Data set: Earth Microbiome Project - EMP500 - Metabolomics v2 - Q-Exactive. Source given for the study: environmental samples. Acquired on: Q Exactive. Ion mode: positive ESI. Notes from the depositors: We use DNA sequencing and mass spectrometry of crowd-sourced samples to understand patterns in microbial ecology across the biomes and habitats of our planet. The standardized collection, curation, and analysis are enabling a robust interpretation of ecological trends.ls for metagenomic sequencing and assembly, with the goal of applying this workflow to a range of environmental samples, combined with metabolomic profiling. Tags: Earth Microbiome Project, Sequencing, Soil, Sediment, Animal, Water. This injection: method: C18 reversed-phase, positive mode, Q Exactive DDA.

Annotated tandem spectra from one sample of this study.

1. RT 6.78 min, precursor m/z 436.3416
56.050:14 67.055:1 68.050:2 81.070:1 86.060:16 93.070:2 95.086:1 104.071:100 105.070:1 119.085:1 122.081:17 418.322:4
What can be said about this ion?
Likely formula C26H45NO4 ([M+H]+, ion C26H46NO4+).
Peaks:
- 122.081 C4H12NO3+
- 104.071 C4H10NO2+
- 86.060 C4H8NO+
- 56.050 C3H6N+

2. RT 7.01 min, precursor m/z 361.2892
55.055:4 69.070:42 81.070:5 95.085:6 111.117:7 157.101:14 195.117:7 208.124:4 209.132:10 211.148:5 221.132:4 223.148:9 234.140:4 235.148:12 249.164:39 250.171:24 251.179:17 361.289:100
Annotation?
Tentative composition C27H37+.
Peaks:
- 361.289 C27H37+ precursor
- 251.179 C19H23+ (loss of C8H14)
- 250.171 C19H22+•
- 249.164 C19H21+ (loss of C8H16)
- 235.148 C18H19+ (loss of C9H18)
- 223.148 C17H19+ (loss of C10H18)
- 221.132 C17H17+ (loss of C10H20)
- 211.148 C16H19+ (loss of C11H18)
- 209.132 C16H17+ (loss of C11H20)
- 195.117 C15H15+ (loss of C12H22)
- 157.101 C12H13+
- 111.117 C8H15+
- 95.085 C7H11+
- 81.070 C6H9+
- 69.070 C5H9+
- 55.055 C4H7+

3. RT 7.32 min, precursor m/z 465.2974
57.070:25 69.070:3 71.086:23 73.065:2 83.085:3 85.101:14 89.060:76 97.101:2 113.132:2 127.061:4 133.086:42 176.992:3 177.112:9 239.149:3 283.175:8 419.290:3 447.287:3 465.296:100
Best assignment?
Composition C28H42NaO4+; not identified further. Another ion of the same compound would help confirm this.
Peaks:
- 465.296 C28H42NaO4+ precursor
- 85.101 C6H13+
- 71.086 C5H11+
- 69.070 C5H9+
- 57.070 C4H9+

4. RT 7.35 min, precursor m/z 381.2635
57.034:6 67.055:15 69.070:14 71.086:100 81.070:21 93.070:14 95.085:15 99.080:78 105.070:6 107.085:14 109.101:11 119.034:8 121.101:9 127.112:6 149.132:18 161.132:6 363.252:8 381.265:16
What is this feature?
Composition C22H37O5+; not identified further.
Peaks:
- 381.265 C22H37O5+ precursor
- 363.252 C22H35O4+ (loss of H2O)
- 161.132 C12H17+
- 149.132 C11H17+
- 127.112 C8H15O+
- 119.034 C4H7O4+
- 109.101 C8H13+
- 107.085 C8H11+
- 105.070 C8H9+
- 99.080 C6H11O+
- 95.085 C7H11+
- 93.070 C7H9+
- 81.070 C6H9+
- 71.086 C5H11+
- 69.070 C5H9+
- 67.055 C5H7+
- 57.034 C3H5O+

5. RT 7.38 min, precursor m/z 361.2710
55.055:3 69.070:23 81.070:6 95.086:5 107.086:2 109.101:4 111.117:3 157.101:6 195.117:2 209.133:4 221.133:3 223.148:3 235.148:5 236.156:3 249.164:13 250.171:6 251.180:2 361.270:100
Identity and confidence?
Composition C21H38NaO3+; not identified further. Another ion of the same compound would help confirm this.
Peaks:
- 361.270 C21H38NaO3+ precursor
- 157.101 C12H13+
- 111.117 C8H15+
- 109.101 C8H13+
- 107.086 C8H11+
- 95.086 C7H11+
- 81.070 C6H9+
- 69.070 C5H9+
- 55.055 C4H7+

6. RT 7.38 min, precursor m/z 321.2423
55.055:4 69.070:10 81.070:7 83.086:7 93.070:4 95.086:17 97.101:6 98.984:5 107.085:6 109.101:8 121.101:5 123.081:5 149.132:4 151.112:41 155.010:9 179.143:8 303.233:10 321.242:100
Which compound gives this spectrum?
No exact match. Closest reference: FA 18:3;O ([M+H]+ 295.2268), shifted by +26.0157 (+C2H2). So [M+H]+ of C20H32O3. The scaffold is a hypothesis.
Peaks:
- 321.242 C20H33O3+ precursor
- 303.233 C20H31O2+ (loss of H2O)
- 179.143 C12H19O+ (loss of C8H14O2)
- 151.112 C10H15O+ (loss of C10H18O2)
- 149.132 C11H17+ (loss of C9H16O3)
- 123.081 C8H11O+ (loss of C12H22O2)
- 109.101 C8H13+
- 107.085 C8H11+
- 97.101 C7H13+
- 95.086 C7H11+
- 93.070 C7H9+
- 83.086 C6H11+
- 81.070 C6H9+
- 69.070 C5H9+
- 55.055 C4H7+

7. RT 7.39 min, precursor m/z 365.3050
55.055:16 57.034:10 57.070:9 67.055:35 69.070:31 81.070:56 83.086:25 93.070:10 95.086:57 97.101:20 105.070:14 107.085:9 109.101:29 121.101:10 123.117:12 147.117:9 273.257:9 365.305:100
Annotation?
Composition C23H41O3+; not identified further.
Peaks:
- 365.305 C23H41O3+ precursor
- 273.257 C20H33+ (loss of C3H8O3)
- 147.117 C11H15+
- 123.117 C9H15+
- 109.101 C8H13+
- 107.085 C8H11+
- 105.070 C8H9+
- 97.101 C7H13+
- 95.086 C7H11+
- 93.070 C7H9+
- 83.086 C6H11+
- 81.070 C6H9+
- 69.070 C5H9+
- 67.055 C5H7+
- 57.070 C4H9+
- 57.034 C3H5O+
- 55.055 C4H7+

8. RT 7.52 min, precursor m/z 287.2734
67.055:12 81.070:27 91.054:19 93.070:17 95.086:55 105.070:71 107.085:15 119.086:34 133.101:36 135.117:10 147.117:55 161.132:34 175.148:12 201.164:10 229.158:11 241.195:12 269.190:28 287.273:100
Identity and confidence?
Composition C21H35+; not identified further.
Peaks:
- 287.273 C21H35+ precursor
- 201.164 C15H21+ (loss of C6H14)
- 175.148 C13H19+ (loss of C8H16)
- 161.132 C12H17+ (loss of C9H18)
- 147.117 C11H15+ (loss of C10H20)
- 135.117 C10H15+ (loss of C11H20)
- 133.101 C10H13+ (loss of C11H22)
- 119.086 C9H11+ (loss of C12H24)
- 107.085 C8H11+ (loss of C13H24)
- 105.070 C8H9+ (loss of C13H26)
- 95.086 C7H11+ (loss of C14H24)
- 93.070 C7H9+ (loss of C14H26)
- 91.054 C7H7+ (loss of C14H28)
- 81.070 C6H9+
- 67.055 C5H7+

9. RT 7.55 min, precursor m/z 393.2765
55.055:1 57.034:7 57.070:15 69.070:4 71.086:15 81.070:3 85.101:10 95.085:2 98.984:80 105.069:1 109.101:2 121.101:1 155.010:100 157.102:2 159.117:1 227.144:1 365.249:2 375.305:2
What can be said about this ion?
Composition C20H42O5P+; not identified further.
Peaks:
- 155.010 C3H8O5P+
- 98.984 H4O4P+
- 85.101 C6H13+
- 71.086 C5H11+
- 69.070 C5H9+
- 57.070 C4H9+
- 57.034 C3H5O+
Structure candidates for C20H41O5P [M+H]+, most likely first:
- CCCCCCCCCCCCCCCCCOCC1COP(=O)(O)O1 (14%)
- CC(C)CCCCCCCCCCCCCCOCC1COP(=O)(O)O1 (in silico) (4%)
- none of these (82%)

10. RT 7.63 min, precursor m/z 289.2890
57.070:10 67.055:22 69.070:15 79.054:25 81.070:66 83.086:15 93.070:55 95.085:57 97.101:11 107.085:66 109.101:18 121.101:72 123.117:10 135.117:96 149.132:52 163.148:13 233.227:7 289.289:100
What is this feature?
Composition C21H37+; not identified further.
Peaks:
- 289.289 C21H37+ precursor
- 233.227 C17H29+ (loss of C4H8)
- 163.148 C12H19+ (loss of C9H18)
- 149.132 C11H17+ (loss of C10H20)
- 135.117 C10H15+ (loss of C11H22)
- 123.117 C9H15+ (loss of C12H22)
- 109.101 C8H13+ (loss of C13H24)
- 107.085 C8H11+ (loss of C13H26)
- 97.101 C7H13+ (loss of C14H24)
- 95.085 C7H11+ (loss of C14H26)
- 93.070 C7H9+ (loss of C14H28)
- 83.086 C6H11+
- 81.070 C6H9+
- 79.054 C6H7+
- 69.070 C5H9+
- 67.055 C5H7+
- 57.070 C4H9+

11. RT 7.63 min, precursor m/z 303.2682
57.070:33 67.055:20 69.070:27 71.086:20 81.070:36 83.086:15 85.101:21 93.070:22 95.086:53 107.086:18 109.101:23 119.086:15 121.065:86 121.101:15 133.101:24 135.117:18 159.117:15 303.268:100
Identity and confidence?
Composition C21H35O+; not identified further.
Peaks:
- 303.268 C21H35O+ precursor
- 159.117 C12H15+ (loss of C9H20O)
- 135.117 C10H15+ (loss of C11H20O)
- 133.101 C10H13+ (loss of C11H22O)
- 121.065 C8H9O+ (loss of C13H26)
- 119.086 C9H11+ (loss of C12H24O)
- 109.101 C8H13+ (loss of C13H22O)
- 107.086 C8H11+ (loss of C13H24O)
- 95.086 C7H11+
- 93.070 C7H9+
- 85.101 C6H13+
- 83.086 C6H11+
- 81.070 C6H9+
- 71.086 C5H11+
- 69.070 C5H9+
- 67.055 C5H7+
- 57.070 C4H9+

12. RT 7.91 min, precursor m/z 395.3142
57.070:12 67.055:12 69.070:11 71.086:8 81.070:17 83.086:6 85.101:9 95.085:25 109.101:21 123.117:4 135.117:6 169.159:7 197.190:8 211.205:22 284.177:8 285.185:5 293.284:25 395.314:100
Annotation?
Formula only (level 4): ion C24H43O4+; adduct uncertain.
Peaks:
- 395.314 C24H43O4+ precursor
- 293.284 C20H37O+ (loss of C4H6O3)
- 211.205 C14H27O+ (loss of C10H16O3)
- 197.190 C13H25O+ (loss of C11H18O3)
- 169.159 C11H21O+
- 135.117 C10H15+
- 123.117 C9H15+
- 109.101 C8H13+
- 95.085 C7H11+
- 85.101 C6H13+
- 83.086 C6H11+
- 81.070 C6H9+
- 71.086 C5H11+
- 69.070 C5H9+
- 67.055 C5H7+
- 57.070 C4H9+
